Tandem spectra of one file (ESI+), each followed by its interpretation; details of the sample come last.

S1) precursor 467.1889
strong (40-100%) at m/z 305.1370 [C15H22NaO5+].
medium (10-40%) at m/z 287.1267 [C15H20NaO4+], 306.1402, 467.1891 [C21H32NaO10+ precursor].
weak (0-10%) at m/z 288.1299, 307.1476.
Annotation: Likely formula C21H32O10 ([M+Na]+, ion C21H32NaO10+). RT 1.7 min.

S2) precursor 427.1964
strong (40-100%) at m/z 247.1336 [C15H19O3+], 265.1444 [C15H21O4+].
medium (10-40%) at m/z 121.0648 [C8H9O+], 135.0802 [C9H11O+], 147.0811 [C10H11O+], 159.0819 [C11H11O+], 159.1183 [C12H15+], 161.0962 [C11H13O+], 173.1335 [C13H17+], 175.0750, 175.1148, 187.1123 [C13H15O+], 201.1293, 203.1063, 211.1114, 217.1228 [C14H17O2+], 229.1225 [C15H17O2+], 266.1458, 427.1936 [C21H31O9+ precursor].
weak (0-10%) at m/z 109.0650 [C7H9O+], 111.0459, 119.0879, 137.0986, 145.1025 [C11H13+], 165.0904, 176.0799, 183.1186, 185.0994, 185.1343, 189.0911 [C12H13O2+], 189.1279 [C13H17O+], 193.0863 [C11H13O3+], 199.1111, 219.1375, 235.1329 [C14H19O3+], 248.1351.
Annotation: Likely formula C21H30O9 ([M+H]+, ion C21H31O9+). RT 2.0 min.

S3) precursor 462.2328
strong (40-100%) at m/z 247.1326 [C15H19O3+], 265.1433 [C15H21O4+], 339.1121.
medium (10-40%) at m/z 119.0855 [C9H11+], 135.0836, 159.1151, 165.0938, 173.0964 [C12H13O+], 175.0766 [C11H11O2+], 175.1121 [C12H15O+], 183.1151, 187.1121 [C13H15O+], 193.0850, 199.1098, 201.1275 [C14H17O+], 203.1071 [C13H15O2+], 217.1225 [C14H17O2+], 229.1239 [C15H17O2+], 235.1360 [C17H17N+•], 266.1461, 321.1020, 340.1122, 363.1135, 381.1217.
weak (0-10%) at m/z 109.0654 [C7H9O+], 111.0438 [C6H7O2+], 147.0829, 159.0854, 161.0963 [C11H13O+], 172.0876, 173.1328 [C13H17+], 189.1262, 219.1375, 242.0842, 248.1344, 303.0891.
Annotation: Likely formula C21H32O10 ([M+NH4]+, ion C21H36NO10+). RT 2.0 min.

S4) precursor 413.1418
strong (40-100%) at m/z 136.0622 [C5H6N5+ protonated adenine], 162.0414 [C6H4N5O+].
medium (10-40%) at m/z 281.1014, 411.1984.
weak (0-10%) at m/z 120.0662 [C4H10NO3+ (*NC(C(=O)O)C(C)O)], 137.0636, 163.0459, 282.1001 [C14H12N5O2+].
Annotation: Neutral formula C15H20N6O8 ([M+H]+); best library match N6-Threonylcarbamoyladenosine, SMILES n1(C2OC(CO)C(O)C2O)cnc2c(NC(=O)NC(C(=O)O)C(C)O)ncnc21. (Purine nucleosides). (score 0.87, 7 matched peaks). RT 2.6 min.

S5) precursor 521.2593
strong (40-100%) at m/z 151.0760 [C9H11O2+], 169.0867 [C9H13O3+], 179.1072 [C11H15O2+], 183.1018 [C10H15O3+], 207.1016 [C12H15O3+], 225.1124 [C12H17O4+], 243.1232 [C12H19O5+].
medium (10-40%) at m/z 105.0703 [C8H9+], 133.1016 [C10H13+], 161.0959 [C11H13O+], 165.0909 [C10H13O2+], 180.1108, 189.0916 [C12H13O2+], 208.1075, 226.1143, 244.1252.
weak (0-10%) at m/z 119.0849, 123.0806 [C8H11O+], 127.0368, 129.0573, 133.0670, 134.0716, 141.0891, 147.0811, 151.1084, 152.0757, 162.0993, 163.1122 [C11H15O+], 166.0948, 167.0703, 170.0894, 181.1217, 184.1041, 197.1174, 207.0546, 227.1193.
Annotation: The ion is C24H41O12+. RT 2.8 min.

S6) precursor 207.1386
strong (40-100%) at m/z 95.0866 [C7H11+].
medium (10-40%) at m/z 67.0547 [C5H7+], 91.0552 [C7H7+], 93.0710 [C7H9+], 95.0495 [C6H7O+], 105.0700 [C8H9+], 107.0858 [C8H11+], 119.0855 [C9H11+ (loss of C4H8O2)], 121.0650 [C8H9O+ (loss of C5H10O)], 121.1008 [C9H13+ (loss of C4H6O2)], 123.0805 [C8H11O+ (loss of C5H8O)], 130.0674, 131.0856 [C10H11+ (loss of C3H8O2)], 133.1005, 149.0963 [C10H13O+ (loss of C3H6O)].
weak (0-10%) at m/z 96.0888, 105.0447, 106.0772, 109.0680, 109.1032, 116.0616, 119.0636, 120.0908, 123.1158, 124.0838, 125.0953, 137.0956, 139.0738, 145.0673, 147.1206, 151.1115 [C10H15O+ (loss of C3H4O)], 159.0772, 160.0828, 161.0933, 165.1215, 189.1281.
Annotation: The ion is C13H19O2+. Possibly formed in the source. RT 3.2 min.

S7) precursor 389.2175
strong (40-100%) at m/z 125.0965 [C8H13O+], 149.0964 [C10H13O+], 209.1536 [C13H21O2+].
medium (10-40%) at m/z 107.0861 [C8H11+], 149.1332 [C11H17+], 151.1119 [C10H15O+], 153.0912 [C9H13O2+], 154.0991, 163.1493 [C12H19+], 191.1434 [C13H19O+], 210.1578.
weak (0-10%) at m/z 93.0698, 95.0864, 97.1030, 99.0800 [C6H11O+], 109.1018 [C8H13+], 111.0807, 113.0597, 121.1022 [C9H13+], 123.0829, 123.1179, 125.0594, 126.1009, 133.1013 [C10H13+], 135.0802 [C9H11O+], 135.1184, 137.0964 [C9H13O+], 139.0775, 139.1120, 147.1187, 150.0999, 165.1276 [C11H17O+], 167.1059, 173.1329 [C13H17+], 192.1464, 227.1654.
Annotation: Likely formula C19H32O8 ([M+H]+, ion C19H33O8+). Class: Fatty Acyls. RT 3.3 min.

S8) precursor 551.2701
strong (40-100%) at m/z 191.1435 [C13H19O+], 209.1541 [C13H21O2+], 227.1646 [C13H23O3+].
medium (10-40%) at m/z 121.1017 [C9H13+], 149.1329 [C11H17+], 151.1112, 163.1484 [C12H19+], 228.1678.
weak (0-10%) at m/z 85.0296, 105.0695, 107.0858 [C8H11+], 109.1026, 123.1166, 125.0971 [C8H13O+], 133.1019, 135.0816, 135.1173, 137.0963 [C9H13O+], 139.1129 [C9H15O+], 143.1068, 145.0475, 147.1164, 149.0962 [C10H13O+], 150.1358, 152.1154, 153.0920 [C9H13O2+], 153.1261, 164.1537, 165.1284, 169.1216, 173.1324 [C13H17+], 192.1463, 207.1362, 210.1576, 308.2207, 512.2842.
Annotation: The ion is C25H43O13+. RT 3.3 min.

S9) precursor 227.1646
strong (40-100%) at m/z 151.1117 [C10H15O+ (loss of C3H8O2)].
medium (10-40%) at m/z 105.0706 [C8H9+], 107.0859 [C8H11+], 109.1013 [C8H13+], 121.1015 [C9H13+], 122.0737 [C8H10O+•], 137.0967 [C9H13O+ (loss of C4H10O2)], 149.0970 [C10H13O+ (loss of C3H10O2)].
weak (0-10%) at m/z 81.0708 [C6H9+], 83.0503 [C5H7O+], 91.0552 [C7H7+], 93.0694, 95.0500 [C6H7O+], 95.0870, 97.0653 [C6H9O+], 106.0740, 107.0501, 109.0653 [C7H9O+], 111.0790, 119.0614, 119.0864 [C9H11+], 121.0657 [C8H9O+], 123.0797, 123.1165 [C9H15+], 131.0863 [C10H11+ (loss of C3H12O3)], 133.0665, 133.0997, 135.0808, 135.1170 [C10H15+ (loss of C3H8O3)], 136.0891, 145.1027, 149.1326 [C11H17+ (loss of C2H6O3)], 152.1140, 158.1112, 173.1334 [C13H17+ (loss of 3 H2O)], 191.1456.
Annotation: The ion is C13H23O3+. May be an in-source fragment of S8. RT 3.4 min.

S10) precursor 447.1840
strong (40-100%) at m/z 285.1317 [C12H22NaO6+], 447.1841 [C18H32NaO11+ precursor].
medium (10-40%) at m/z 203.0532 [C6H12NaO6+], 286.1353.
weak (0-10%) at m/z 125.0974 [C8H13O+], 135.1158, 149.0967, 151.1497, 185.0420 [C6H10NaO5+], 207.1381 [C13H19O2+], 209.1534 [C13H21O2+], 221.0626, 223.0969 [C12H15O4+], 223.1316 [C11H20NaO3+], 245.0765, 267.1201 [C12H20NaO5+], 268.1272, 269.0664, 287.0775, 287.1074, 373.1456, 385.1855 [C17H30NaO8+ (loss of CH2O3)].
Annotation: Likely formula C18H32O11 ([M+Na]+, ion C18H32NaO11+). RT 3.4 min.

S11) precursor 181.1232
strong (40-100%) at m/z 91.0552 [C7H7+ (loss of C4H10O2)], 93.0702 [C7H9+ (loss of C4H8O2)], 105.0704 [C8H9+ (loss of C3H8O2)], 107.0863 [C8H11+ (loss of C3H6O2)], 121.1017 [C9H13+ (loss of C2H4O2)].
medium (10-40%) at m/z 77.0400, 79.0554 [C6H7+], 81.0707 [C6H9+], 95.0501 [C6H7O+ (loss of C5H10O)], 105.0456, 106.0749, 119.0855 [C9H11+ (loss of C2H6O2)], 122.1055, 135.1174 [C10H15+ (loss of CH2O2)].
weak (0-10%) at m/z 80.0605, 94.0743, 95.0873, 97.0665, 103.0537 [C8H7+ (loss of C3H10O2)], 108.0879, 109.0667, 116.0329, 117.0705 [C9H9+ (loss of C2H8O2)], 119.0644, 120.0889, 130.0764, 133.0737, 145.1020 [C11H13+ (loss of 2 H2O)], 163.1166, 175.0273.
Annotation: The ion is C11H17O2+. RT 3.5 min.

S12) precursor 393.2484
strong (40-100%) at m/z 177.1641 [C13H21+].
medium (10-40%) at m/z 109.1012 [C8H13+], 121.1009 [C9H13+], 123.1176 [C9H15+], 178.1671, 195.1748 [C13H23O+].
weak (0-10%) at m/z 81.0722, 93.0717, 95.0858 [C7H11+], 97.1028, 107.0845, 110.1053, 111.1152, 119.0865, 121.0673, 122.1053, 124.1168, 125.0957, 133.1036, 135.1171 [C10H15+], 136.1219, 137.0993, 137.1336 [C10H17+], 139.1142, 145.0487, 149.1339 [C11H17+], 151.1507, 165.1652 [C12H21+], 175.1451, 183.1745 [C12H23O+], 193.1567, 196.1773, 211.1649, 213.1846, 229.1769, 231.1973 [C13H27O3+].
Annotation: Likely formula C19H36O8 ([M+H]+, ion C19H37O8+). Class: Prenol lipids. RT 3.6 min.

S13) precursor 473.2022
strong (40-100%) at m/z 95.0865 [C7H11+], 123.0809 [C8H11O+], 149.0965 [C10H13O+], 207.1388 [C13H19O2+].
medium (10-40%) at m/z 113.0600 [C6H9O2+], 119.0860 [C9H11+], 127.0399 [C6H7O3+], 135.1172 [C10H15+], 147.1175 [C11H15+], 161.1330 [C12H17+], 163.1134, 165.1279 [C11H17O+], 189.1282 [C13H17O+], 208.1422.
weak (0-10%) at m/z 85.0283, 85.0658 [C5H9O+], 96.0885, 105.0706, 107.0864 [C8H11+], 109.0295, 121.1019 [C9H13+], 124.0839, 125.0954, 136.1196, 137.0968 [C9H13O+], 145.0499 [C6H9O4+], 147.0801 [C10H11O+], 150.0996, 151.0763 [C9H11O2+], 151.1482 [C11H19+], 159.0307, 171.1164, 179.1432 [C12H19O+], 190.1307, 209.1536, 310.2367.
Annotation: Likely formula C22H32O11 ([M+H]+, ion C22H33O11+). RT 3.6 min.

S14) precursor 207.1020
strong (40-100%) at m/z 105.0702 [C8H9+], 109.1015, 128.0627 [C10H8+•], 143.0862 [C11H11+ (loss of CH2O2 + H2O)], 161.0962 [C11H13O+ (loss of CH2O2)].
medium (10-40%) at m/z 91.0545 [C7H7+], 95.0498 [C6H7O+], 105.0465, 109.0655 [C7H9O+ (loss of C5H6O2)], 115.0544 [C9H7+ (loss of C3H8O3)], 117.0699 [C9H9+ (loss of C3H6O3)], 119.0859 [C9H11+ (loss of C3H4O3)], 121.0633, 129.0678, 131.0483, 131.0830, 133.0635, 133.1015 [C10H13+ (loss of C2H2O3)], 137.0965, 145.0641, 146.0723 [C10H10O+•], 147.0787, 155.0600, 159.0817.
weak (0-10%) at m/z 79.0538 [C6H7+], 93.0714, 106.0738, 107.0508, 107.0849, 119.0603, 120.0912, 132.0552, 141.0701 [C11H9+ (loss of CH6O3)], 144.0936, 162.0990, 174.0687.
Annotation: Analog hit: acremine A | CC(C)(O)C=CC1=CC(=O)C(C)(O)CC1O | [M+H-H2O]+ | delta -2.0157 | -H2. Ion formula C12H15O3+. The scaffold is a hypothesis. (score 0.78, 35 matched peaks). RT 3.8 min.

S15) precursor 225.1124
strong (40-100%) at m/z 105.0714, 109.1025 [C8H13+], 137.0974 [C9H13O+ (loss of C3H4O3)], 146.0728 [C10H10O+•], 161.0967 [C11H13O+ (loss of CH2O2 + H2O)].
medium (10-40%) at m/z 91.0546 [C7H7+], 107.0524, 109.0658 [C7H9O+], 117.0697 [C9H9+], 119.0868 [C9H11+], 121.0646 [C8H9O+], 128.0630 [C10H8+•], 129.0711 [C10H9+ (loss of C2H8O4)], 133.1028, 143.0862 [C11H11+ (loss of CH6O4)], 145.0675, 147.0786, 162.0998, 165.0914 [C10H13O2+ (loss of C2H4O2)], 174.0682 [C11H10O2+•].
weak (0-10%) at m/z 79.0579, 81.0712 [C6H9+], 83.0511, 95.0492 [C6H7O+], 105.0425, 107.0849, 115.0540 [C9H7+], 118.0773, 120.0920, 122.0695, 131.0501 [C9H7O+ (loss of C3H10O3)], 132.0571, 133.0659 [C9H9O+ (loss of C3H8O3)], 138.0948, 151.1124 [C10H15O+ (loss of C2H2O3)], 171.0796.
Annotation: The ion is C12H17O4+. RT 3.8 min.

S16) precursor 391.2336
strong (40-100%) at m/z 121.1011 [C9H13+], 123.1174 [C9H15+], 175.1489 [C13H19+], 193.1587 [C13H21O+], 211.1697 [C13H23O2+].
medium (10-40%) at m/z 109.1027, 119.0855 [C9H11+], 133.1022 [C10H13+], 135.1167 [C10H15+], 176.1520, 194.1638, 229.1800 [C13H25O3+].
weak (0-10%) at m/z 85.0290 [C4H5O2+], 95.0877, 97.0301, 101.0627, 107.0885, 109.0260, 111.0803 [C7H11O+], 122.1065, 124.1212, 125.0931, 127.0407, 129.0902, 136.1217, 137.0519, 137.0979, 137.1336 [C10H17+], 149.1344, 153.0900, 165.1641 [C12H21+], 173.1339, 191.1476, 209.1524, 212.1728.
Annotation: Likely formula C19H34O8 ([M+H]+, ion C19H35O8+). RT 3.9 min.
Possible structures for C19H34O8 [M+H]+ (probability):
7-Megastigmene-3,6,9-triol 9-glucoside, CC(C=CC1(O)C(C)CC(O)CC1(C)C)OC1OC(CO)C(O)C(O)C1O 6%
Rehmaionoside B, CC(O)C=CC1(O)C(C)(C)CCCC1(C)OC1OC(CO)C(O)C(O)C1O 6%
other 88%

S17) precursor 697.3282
strong (40-100%) at m/z 211.1698 [C13H23O2+].
medium (10-40%) at m/z 109.1014 [C8H13+], 135.1178 [C10H15+], 175.1486 [C13H19+], 193.1590 [C13H21O+], 212.1733.
weak (0-10%) at m/z 85.0295, 95.0869, 110.1055, 119.0860 [C9H11+], 121.1009, 123.0807, 127.0384, 133.1017, 136.1211, 137.0963 [C9H13O+], 145.0500 [C6H9O4+], 149.1341, 151.1123, 151.1474, 153.1288, 163.0606, 165.1646, 176.1522, 194.1622, 213.1767.
Annotation: The ion is C31H53O17+. RT 4.0 min.

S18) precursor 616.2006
strong (40-100%) at m/z 616.2001 [C28H35NNaO13+ precursor].
medium (10-40%) at m/z 230.0426 [C10H9NNaO4+], 427.1581 [C18H28NaO10+].
weak (0-10%) at m/z 137.0964 [C9H13O+], 146.0603 [C9H8NO+], 147.0650, 147.0793, 161.0960 [C11H13O+], 163.1115, 165.0916 [C10H13O2+], 166.0948, 189.0907 [C12H13O2+], 207.1028 [C12H15O3+], 214.0482, 231.0456, 281.0692, 295.0925, 299.0814, 323.0804, 341.0911 [C18H15NO6+•], 365.1599, 367.1381, 369.1547, 383.1000, 392.0946, 409.1465, 410.1477, 425.1431 [C18H26NaO10+], 428.1607, 429.1612, 452.1030, 512.1234, 513.1270, 554.2017, 556.1813, 572.1445.
Annotation: Likely formula C28H35NO13 ([M+Na]+, ion C28H35NNaO13+). RT 4.0 min.
Possible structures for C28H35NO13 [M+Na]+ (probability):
CC(=CC=CCC(C)C(O)CC(=O)O)C(=O)OCC1OC(OC2(C(=O)O)CC(=O)Nc3ccccc32)C(O)C(O)C1O 45%
other 55%

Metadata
Source given for the study: food metagenome
MS platform: maXis
Material: Walnuts
Extract: ethanol-water (19:1)
Method: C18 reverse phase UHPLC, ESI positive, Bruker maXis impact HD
Food category: food_source_plant
Setting: solid material, frozen
Dataset: GFOP - Food - Beverage - Data set 1
Accession: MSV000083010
